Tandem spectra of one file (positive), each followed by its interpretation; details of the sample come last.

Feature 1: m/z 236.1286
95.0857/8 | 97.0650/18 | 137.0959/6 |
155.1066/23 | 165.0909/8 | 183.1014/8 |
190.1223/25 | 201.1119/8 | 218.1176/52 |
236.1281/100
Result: Composition C13H18NO3+; not identified further. (p = 0.99). Retention time: 2.8 min.
Peaks:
- 236.1281 C13H18NO3+ (precursor)
- 218.1176 C13H16NO2+ loss of H2O
- 190.1223 C12H16NO+ loss of CH2O2
- 183.1014 C10H15O3+ loss of C3H3N
- 165.0909 C10H13O2+ loss of C3H5NO
- 155.1066 C9H15O2+ loss of C4H3NO
- 137.0959 C9H13O+ loss of C4H5NO2
- 97.0650 C6H9O+
- 95.0857 C7H11+

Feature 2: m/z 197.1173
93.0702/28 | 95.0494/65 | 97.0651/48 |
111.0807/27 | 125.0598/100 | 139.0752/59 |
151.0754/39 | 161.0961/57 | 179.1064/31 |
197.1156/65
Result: Not annotated. Retention time: 3.1 min.

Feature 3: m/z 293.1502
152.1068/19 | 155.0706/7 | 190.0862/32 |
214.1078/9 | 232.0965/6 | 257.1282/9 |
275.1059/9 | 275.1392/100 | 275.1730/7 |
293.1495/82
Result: Likely formula C15H20N2O4 ([M+H]+, ion C15H21N2O4+). (p = 0.83). Retention time: 3.0 min.
Peaks:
- 293.1495 C15H21N2O4+ (precursor)
- 275.1392 C15H19N2O3+ loss of H2O
- 257.1282 C15H17N2O2+ loss of 2 H2O
- 232.0965 C13H14NO3+ loss of C2H7NO
- 214.1078 C10H16NO4+ loss of C5H5N
- 190.0862 C11H12NO2+
- 155.0706 C8H11O3+
- 152.1068 C9H14NO+

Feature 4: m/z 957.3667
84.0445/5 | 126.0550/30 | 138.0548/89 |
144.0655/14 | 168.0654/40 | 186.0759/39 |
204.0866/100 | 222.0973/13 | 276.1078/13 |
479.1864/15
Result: Composition C38H61N4O24+; not identified further. (p = 0.90). Retention time: 2.6 min.
Peaks:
- 276.1078 C11H18NO7+
- 222.0973 C8H16NO6+
- 204.0866 C8H14NO5+
- 186.0759 C8H12NO4+
- 168.0654 C8H10NO3+
- 144.0655 C6H10NO3+
- 138.0548 C7H8NO2+
- 126.0550 C6H8NO2+
- 84.0445 C4H6NO+
Possible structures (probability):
- CC(=O)NC1C(OC2C(CO)OC(OC3C(CO)OC(OC4C5COC(O5)C(NC(C)=O)C4OC(C)C(=O)O)C(NC(C)=O)C3O)C(NC(C)=O)C2OC(C)C(=O)O)OC(CO)C(O)C1O as [M+H]+ (0.27)
- opyranose, CC(=O)NC1C(OC2C(CO)OC(OC3C(CO)OC(OC4C(CO)OC(O)C(NC(C)=O)C4OC(C)C(=O)O)C(NC(C)=O)C3O)C(NC(C)=O)C2OC(C)C(=O)O)OC(CO)C(O)C1O as [M+H-H2O]+ (0.11)
- CC(=O)NC1C(O)OC(CO)C(OC2OC(CO)C(OC3OC(CO)C(OC4OC(CO)C(O)C(OC(C)C(=O)O)C4NC(C)=O)C(O)C3NC(C)=O)C(OC(C)C(=O)O)C2NC(C)=O)C1O as [M+H-H2O]+ (0.08)
- none of these (0.54)

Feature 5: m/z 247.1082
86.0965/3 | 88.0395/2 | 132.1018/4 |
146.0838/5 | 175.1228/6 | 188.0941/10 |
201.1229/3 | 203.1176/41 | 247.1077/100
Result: Likely formula C13H14N2O3 ([M+H]+, ion C13H15N2O3+). (p = 0.95). Retention time: 2.6 min.
Peaks:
- 247.1077 C13H15N2O3+ (precursor)
- 203.1176 C12H15N2O+ loss of CO2
- 188.0941 C11H12N2O+•
- 175.1228 C11H15N2+ loss of C2O3
- 146.0838 C9H10N2+•
- 88.0395 C3H6NO2+
Possible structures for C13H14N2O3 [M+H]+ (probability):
- CCC1(O)C(=O)OCc2cn3cc(C)nc3cc21 (in silico) (0.19)
- none of these (0.81)

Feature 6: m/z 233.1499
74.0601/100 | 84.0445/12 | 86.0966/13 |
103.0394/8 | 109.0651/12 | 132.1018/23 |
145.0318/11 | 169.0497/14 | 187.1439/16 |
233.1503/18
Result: Likely formula C10H20N2O4 ([M+H]+, ion C10H21N2O4+). (p = 0.99). Retention time: 2.6 min.
Peaks:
- 233.1503 C10H21N2O4+ (precursor)
- 187.1439 C9H19N2O2+ loss of CH2O2
- 132.1018 C6H14NO2+
- 109.0651 C7H9O+
- 103.0394 C4H7O3+
- 86.0966 C5H12N+
- 84.0445 C4H6NO+
- 74.0601 C3H8NO+
Possible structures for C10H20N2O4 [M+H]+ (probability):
- Threonylleucine, CC(C)CC(NC(=O)C(N)C(C)O)C(=O)O (0.07)
- Thr-Ile, CCC(C)C(NC(=O)C(N)C(C)O)C(=O)O (0.06)
- none of these (0.87)

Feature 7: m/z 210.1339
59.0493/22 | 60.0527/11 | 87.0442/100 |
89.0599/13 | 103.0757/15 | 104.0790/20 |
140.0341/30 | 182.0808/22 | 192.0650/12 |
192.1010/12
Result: Likely formula C8H16O5 ([M+NH4]+, ion C8H20NO5+). (p = 0.96). Retention time: 3.0 min.
Peaks:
- 103.0757 C5H11O2+
- 89.0599 C4H9O2+
- 87.0442 C4H7O2+
- 59.0493 C3H7O+

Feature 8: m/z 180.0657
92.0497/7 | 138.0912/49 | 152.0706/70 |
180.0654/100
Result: Likely formula C9H9NO3 ([M+H]+, ion C9H10NO3+). (p = 0.96). Retention time: 2.7 min.
Peaks:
- 180.0654 C9H10NO3+ (precursor)
- 152.0706 C8H10NO2+ loss of CO
- 92.0497 C6H6N+ loss of C3H4O3

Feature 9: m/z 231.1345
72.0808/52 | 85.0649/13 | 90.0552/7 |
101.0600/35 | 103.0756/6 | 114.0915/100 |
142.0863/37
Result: Likely formula C10H18N2O4 ([M+H]+, ion C10H19N2O4+). Class: Carboxylic acids and derivatives. (p = 0.98). Retention time: 2.9 min.
Peaks:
- 142.0863 C7H12NO2+ loss of C3H7NO2
- 114.0915 C6H12NO+
- 103.0756 C5H11O2+
- 101.0600 C5H9O2+
- 90.0552 C3H8NO2+
- 85.0649 C5H9O+
- 72.0808 C4H10N+

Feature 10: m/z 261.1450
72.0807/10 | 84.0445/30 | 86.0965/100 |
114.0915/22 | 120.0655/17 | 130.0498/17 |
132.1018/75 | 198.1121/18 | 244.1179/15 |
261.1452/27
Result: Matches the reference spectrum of gamma-Glutamylleucine. Formula C11H20N2O5, ion [M+H]+, structure CC(C)CC(NC(=O)CCC(N)C(=O)O)C(=O)O. A positional isomer or stereoisomer could give the same spectrum. Belongs to Organic acids and derivatives > Carboxylic acids and derivatives. Retention time: 2.8 min.
Peaks:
- 261.1452 C11H21N2O5+ (precursor)
- 244.1179 C11H18NO5+ loss of NH3
- 198.1121 C10H16NO3+ loss of CH5NO2
- 132.1018 C6H14NO2+
- 130.0498 C5H8NO3+
- 86.0965 C5H12N+
- 84.0445 C4H6NO+

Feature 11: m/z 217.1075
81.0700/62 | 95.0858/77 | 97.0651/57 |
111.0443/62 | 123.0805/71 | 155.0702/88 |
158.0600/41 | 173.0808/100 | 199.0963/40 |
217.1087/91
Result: Unknown. Retention time: 3.0 min.

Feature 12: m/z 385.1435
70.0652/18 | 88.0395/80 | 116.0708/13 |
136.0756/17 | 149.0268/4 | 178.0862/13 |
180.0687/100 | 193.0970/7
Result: Likely formula C17H24N2O6S ([M+H]+, ion C17H25N2O6S+). (p = 0.97). Retention time: 3.0 min.
Peaks:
- 193.0970 C10H13N2O2+
- 180.0687 C6H14NO3S+
- 178.0862 C10H12NO2+
- 149.0268 C5H9O3S+
- 136.0756 C8H10NO+
- 116.0708 C5H10NO2+
- 88.0395 C3H6NO2+
- 70.0652 C4H8N+
Possible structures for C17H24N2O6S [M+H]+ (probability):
- CC(=O)NC(Cc1ccc(O)cc1)C(=O)N(C)C(CC[S+](C)[O-])C(=O)O (in silico) (0.10)
- none of these (0.90)

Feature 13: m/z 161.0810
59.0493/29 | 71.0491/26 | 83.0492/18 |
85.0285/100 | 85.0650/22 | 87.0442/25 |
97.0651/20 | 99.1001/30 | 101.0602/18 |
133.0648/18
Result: Composition C7H13O4+; not identified further. (p = 1.00). Retention time: 2.7 min.
Peaks:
- 101.0602 C5H9O2+ loss of C2H4O2
- 97.0651 C6H9O+ loss of CH2O2 + H2O
- 87.0442 C4H7O2+ loss of C3H6O2
- 85.0650 C5H9O+ loss of C2H4O3
- 85.0285 C4H5O2+ loss of C3H8O2
- 83.0492 C5H7O+ loss of C2H6O3
- 71.0491 C4H7O+ loss of C3H6O3
- 59.0493 C3H7O+

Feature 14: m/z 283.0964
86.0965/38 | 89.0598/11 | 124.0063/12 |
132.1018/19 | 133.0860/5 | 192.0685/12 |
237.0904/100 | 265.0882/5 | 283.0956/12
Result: Likely formula C9H18N2O6S ([M+H]+, ion C9H19N2O6S+). Class: Carboxylic acids and derivatives. (p = 0.98). Retention time: 2.8 min.
Peaks:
- 283.0956 C9H19N2O6S+ (precursor)
- 237.0904 C8H17N2O4S+ loss of CH2O2
- 192.0685 C7H14NO3S+ loss of C2H5NO3
- 133.0860 C6H13O3+
- 132.1018 C6H14NO2+
- 124.0063 C2H6NO3S+
- 89.0598 C4H9O2+
- 86.0965 C5H12N+
Possible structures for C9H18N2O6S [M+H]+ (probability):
- CC(C)CC(NC(=O)C(N)CS(=O)(=O)O)C(=O)O (in silico) (0.13)
- 2-[(2-amino-3-sulfopropanoyl)amino]-3-methylpentanoic acid, CCC(C)C(NC(=O)C(N)CS(=O)(=O)O)C(=O)O (0.09)
- none of these (0.78)

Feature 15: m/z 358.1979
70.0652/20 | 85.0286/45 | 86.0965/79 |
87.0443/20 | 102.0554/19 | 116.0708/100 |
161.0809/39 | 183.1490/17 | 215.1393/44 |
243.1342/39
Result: Likely formula C16H27N3O6 ([M+H]+, ion C16H28N3O6+). (p = 0.99). Retention time: 2.7 min.
Peaks:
- 243.1342 C11H19N2O4+
- 215.1393 C10H19N2O3+
- 183.1490 C10H19N2O+
- 161.0809 C7H13O4+
- 116.0708 C5H10NO2+
- 102.0554 C4H8NO2+
- 87.0443 C4H7O2+
- 86.0965 C5H12N+
- 85.0286 C4H5O2+
- 70.0652 C4H8N+

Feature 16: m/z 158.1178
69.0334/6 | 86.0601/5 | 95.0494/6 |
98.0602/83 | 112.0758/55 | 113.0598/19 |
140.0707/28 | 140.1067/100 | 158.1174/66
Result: Likely formula C8H15NO2 ([M+H]+, ion C8H16NO2+). Class: Pyrrolidines. (p = 0.99). Retention time: 2.8 min.
Peaks:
- 158.1174 C8H16NO2+ (precursor)
- 140.1067 C8H14NO+ loss of H2O
- 113.0598 C6H9O2+ loss of C2H7N
- 112.0758 C6H10NO+ loss of C2H6O
- 98.0602 C5H8NO+ loss of C3H8O
- 95.0494 C6H7O+ loss of C2H9NO
- 86.0601 C4H8NO+ loss of C4H8O
- 69.0334 C4H5O+ loss of C4H11NO

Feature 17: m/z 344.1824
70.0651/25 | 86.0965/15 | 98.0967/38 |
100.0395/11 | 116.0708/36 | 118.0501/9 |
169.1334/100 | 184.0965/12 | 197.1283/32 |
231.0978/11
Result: Likely formula C15H25N3O6 ([M+H]+, ion C15H26N3O6+). (p = 0.97). Retention time: 2.6 min.
Peaks:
- 231.0978 C9H15N2O5+
- 197.1283 C10H17N2O2+
- 184.0965 C9H14NO3+
- 169.1334 C9H17N2O+
- 118.0501 C4H8NO3+
- 116.0708 C5H10NO2+
- 100.0395 C4H6NO2+
- 98.0967 C6H12N+
- 86.0965 C5H12N+
- 70.0651 C4H8N+

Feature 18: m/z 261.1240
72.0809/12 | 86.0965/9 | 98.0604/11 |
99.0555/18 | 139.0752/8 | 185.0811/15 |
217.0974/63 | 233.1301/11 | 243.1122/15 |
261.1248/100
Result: Composition C14H17N2O3+; not identified further. (p = 1.00). Retention time: 2.7 min.
Peaks:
- 261.1248 C14H17N2O3+ (precursor)
- 243.1122 C14H15N2O2+ loss of H2O
- 217.0974 C12H13N2O2+ loss of C2H4O
- 139.0752 C8H11O2+
- 99.0555 C4H7N2O+
- 98.0604 C5H8NO+
- 86.0965 C5H12N+
- 72.0809 C4H10N+

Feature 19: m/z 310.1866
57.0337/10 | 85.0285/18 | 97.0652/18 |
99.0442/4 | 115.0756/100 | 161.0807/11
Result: Likely formula C13H24O7 ([M+NH4]+, ion C13H28NO7+). (p = 0.94). Retention time: 2.7 min.
Peaks:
- 161.0807 C7H13O4+
- 115.0756 C6H11O2+
- 99.0442 C5H7O2+
- 97.0652 C6H9O+
- 85.0285 C4H5O2+
- 57.0337 C3H5O+
Possible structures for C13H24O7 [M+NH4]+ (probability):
- COC1CC(OC2C(O)CC(O)OC2C)OC(C)C1O (0.08)
- COC1C(O)C(C)OC(OC2CCC(O)C(C)O2)C1O (in silico) (0.06)
- COC1OC(C)C(O)C(OC2CCC(O)C(C)O2)C1O (0.05)
- COC1C(O)OC(C)C(O)C1OC1CCC(O)C(C)O1 (in silico) (0.03)
- none of these (0.78)

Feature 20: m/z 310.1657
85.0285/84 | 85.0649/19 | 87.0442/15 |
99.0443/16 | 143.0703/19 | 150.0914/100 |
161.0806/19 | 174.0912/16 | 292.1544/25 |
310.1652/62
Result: Composition C16H24NO5+; not identified further. (p = 0.94). Retention time: 2.9 min.
Peaks:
- 310.1652 C16H24NO5+ (precursor)
- 292.1544 C16H22NO4+ loss of H2O
- 174.0912 C11H12NO+
- 161.0806 C7H13O4+
- 150.0914 C9H12NO+
- 143.0703 C7H11O3+
- 99.0443 C5H7O2+
- 87.0442 C4H7O2+
- 85.0649 C5H9O+
- 85.0285 C4H5O2+

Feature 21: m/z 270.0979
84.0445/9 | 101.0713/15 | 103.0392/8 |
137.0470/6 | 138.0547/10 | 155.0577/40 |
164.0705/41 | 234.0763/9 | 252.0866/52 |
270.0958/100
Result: Likely formula C12H15NO6 ([M+H]+, ion C12H16NO6+). (p = 0.83). Retention time: 2.9 min.
Peaks:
- 270.0958 C12H16NO6+ (precursor)
- 252.0866 C12H14NO5+ loss of H2O
- 234.0763 C12H12NO4+ loss of 2 H2O
- 164.0705 C9H10NO2+
- 155.0577 C7H9NO3+•
- 138.0547 C7H8NO2+
- 137.0470 C7H7NO2+•
- 103.0392 C4H7O3+
- 84.0445 C4H6NO+

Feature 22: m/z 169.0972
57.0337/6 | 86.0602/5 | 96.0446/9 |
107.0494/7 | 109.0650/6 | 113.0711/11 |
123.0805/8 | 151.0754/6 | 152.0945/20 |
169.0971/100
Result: Composition C8H13N2O2+; not identified further. (p = 0.98). Retention time: 2.6 min.
Peaks:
- 169.0971 C8H13N2O2+ (precursor)
- 152.0945 C8H12N2O+•
- 113.0711 C5H9N2O+ loss of C3H4O
- 109.0650 C7H9O+ loss of CH4N2O
- 107.0494 C7H7O+ loss of CH6N2O
- 96.0446 C5H6NO+ loss of C3H7NO
- 86.0602 C4H8NO+ loss of C4H5NO
- 57.0337 C3H5O+

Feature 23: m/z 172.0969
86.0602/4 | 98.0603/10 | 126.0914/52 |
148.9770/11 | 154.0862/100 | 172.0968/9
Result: Likely formula C8H13NO3 ([M+H]+, ion C8H14NO3+). (p = 0.85). Retention time: 2.8 min.
Peaks:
- 172.0968 C8H14NO3+ (precursor)
- 154.0862 C8H12NO2+ loss of H2O
- 126.0914 C7H12NO+ loss of CH2O2
- 98.0603 C5H8NO+ loss of C3H6O2
- 86.0602 C4H8NO+ loss of C4H6O2

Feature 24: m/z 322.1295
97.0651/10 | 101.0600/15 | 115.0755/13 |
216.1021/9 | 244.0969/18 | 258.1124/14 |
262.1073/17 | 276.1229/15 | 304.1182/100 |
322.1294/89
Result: Likely formula C16H19NO6 ([M+H]+, ion C16H20NO6+). (p = 0.79). Retention time: 3.1 min.
Peaks:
- 322.1294 C16H20NO6+ (precursor)
- 304.1182 C16H18NO5+ loss of H2O
- 276.1229 C15H18NO4+ loss of CH2O2
- 262.1073 C14H16NO4+ loss of C2H4O2
- 258.1124 C15H16NO3+ loss of CH2O2 + H2O
- 244.0969 C14H14NO3+ loss of C2H6O3
- 216.1021 C13H14NO2+
- 115.0755 C6H11O2+
- 101.0600 C5H9O2+
- 97.0651 C6H9O+

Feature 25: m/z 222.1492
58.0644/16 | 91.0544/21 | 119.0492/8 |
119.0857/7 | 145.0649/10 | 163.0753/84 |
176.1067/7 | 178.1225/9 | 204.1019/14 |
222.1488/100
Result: Composition C13H20NO2+; not identified further. (p = 1.00). Retention time: 2.9 min.
Peaks:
- 222.1488 C13H20NO2+ (precursor)
- 178.1225 C11H16NO+ loss of C2H4O
- 176.1067 C11H14NO+ loss of C2H6O
- 163.0753 C10H11O2+ loss of C3H9N
- 145.0649 C10H9O+ loss of C3H11NO
- 119.0857 C9H11+
- 119.0492 C8H7O+
- 91.0544 C7H7+
- 58.0644 C3H8N+

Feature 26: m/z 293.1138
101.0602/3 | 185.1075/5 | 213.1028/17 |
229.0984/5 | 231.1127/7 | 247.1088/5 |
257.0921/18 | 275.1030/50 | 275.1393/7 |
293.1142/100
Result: Composition C14H17N2O5+; not identified further. (p = 0.99). Retention time: 2.6 min.
Peaks:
- 293.1142 C14H17N2O5+ (precursor)
- 275.1030 C14H15N2O4+ loss of H2O
- 257.0921 C14H13N2O3+ loss of 2 H2O
- 247.1088 C13H15N2O3+ loss of CH2O2
- 231.1127 C13H15N2O2+ loss of CH2O3
- 213.1028 C13H13N2O+ loss of CH4O4
- 185.1075 C12H13N2+
- 101.0602 C5H9O2+
Possible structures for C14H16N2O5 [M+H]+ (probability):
- O=C(O)C1C=CCC2=NC3C(C(=O)O)C=CCC3(O)NC21 (0.18)
- CC1=CC(O)(c2ccc[n+]([O-])c2C)C(C(=O)O)=C(C)N1O (0.04)
- none of these (0.78)

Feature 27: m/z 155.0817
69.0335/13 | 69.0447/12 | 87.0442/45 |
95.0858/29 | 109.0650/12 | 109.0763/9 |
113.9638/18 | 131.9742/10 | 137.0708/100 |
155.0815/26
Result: Likely formula C7H10N2O2 ([M+H]+, ion C7H11N2O2+). (p = 0.97). Retention time: 3.2 min.
Peaks:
- 155.0815 C7H11N2O2+ (precursor)
- 137.0708 C7H9N2O+ loss of H2O
- 109.0763 C6H9N2+ loss of CH2O2
- 87.0442 C4H7O2+ loss of C3H4N2
- 69.0447 C3H5N2+ loss of C4H6O2
- 69.0335 C4H5O+ loss of C3H6N2O
Possible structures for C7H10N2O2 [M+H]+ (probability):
- 4-pyrazol-1-ylbutanoic acid, O=C(O)CCCn1cccn1 (0.45)
- none of these (0.55)

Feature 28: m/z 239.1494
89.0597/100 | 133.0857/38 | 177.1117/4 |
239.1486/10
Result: Composition C10H23O6+; not identified further. Class: Organooxygen compounds. (p = 1.00). Retention time: 2.7 min.
Peaks:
- 239.1486 C10H23O6+ (precursor)
- 177.1117 C8H17O4+ loss of C2H6O2
- 133.0857 C6H13O3+
- 89.0597 C4H9O2+

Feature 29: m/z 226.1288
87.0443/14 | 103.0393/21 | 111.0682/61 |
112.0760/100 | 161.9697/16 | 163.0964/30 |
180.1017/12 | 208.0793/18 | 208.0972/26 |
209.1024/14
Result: Composition C8H20NO6+; not identified further. (p = 0.98). Retention time: 2.6 min.
Peaks:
- 209.1024 C8H17O6+ loss of NH3
- 163.0964 C7H15O4+ loss of CH5NO2
- 103.0393 C4H7O3+
- 87.0443 C4H7O2+

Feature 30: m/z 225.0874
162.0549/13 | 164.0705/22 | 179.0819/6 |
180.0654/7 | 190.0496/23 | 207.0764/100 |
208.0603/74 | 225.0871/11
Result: Composition C10H13N2O4+; not identified further. (p = 1.00). Retention time: 3.0 min.
Peaks:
- 225.0871 C10H13N2O4+ (precursor)
- 208.0603 C10H10NO4+ loss of NH3
- 207.0764 C10H11N2O3+ loss of H2O
- 190.0496 C10H8NO3+ loss of H2O + NH3
- 180.0654 C9H10NO3+ loss of CH3NO
- 179.0819 C9H11N2O2+ loss of CH2O2
- 164.0705 C9H10NO2+ loss of CH3NO2
- 162.0549 C9H8NO2+ loss of CH5NO2

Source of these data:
Source given for the study: Cyanobacteria
Acquired on: Q Exactive
Preparation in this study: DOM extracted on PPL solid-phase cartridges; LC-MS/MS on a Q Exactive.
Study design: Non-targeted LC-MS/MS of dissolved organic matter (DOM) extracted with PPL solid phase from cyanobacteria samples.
Material: dissolved organic matter PPL extract
Extract: PPL solid phase extraction
Title: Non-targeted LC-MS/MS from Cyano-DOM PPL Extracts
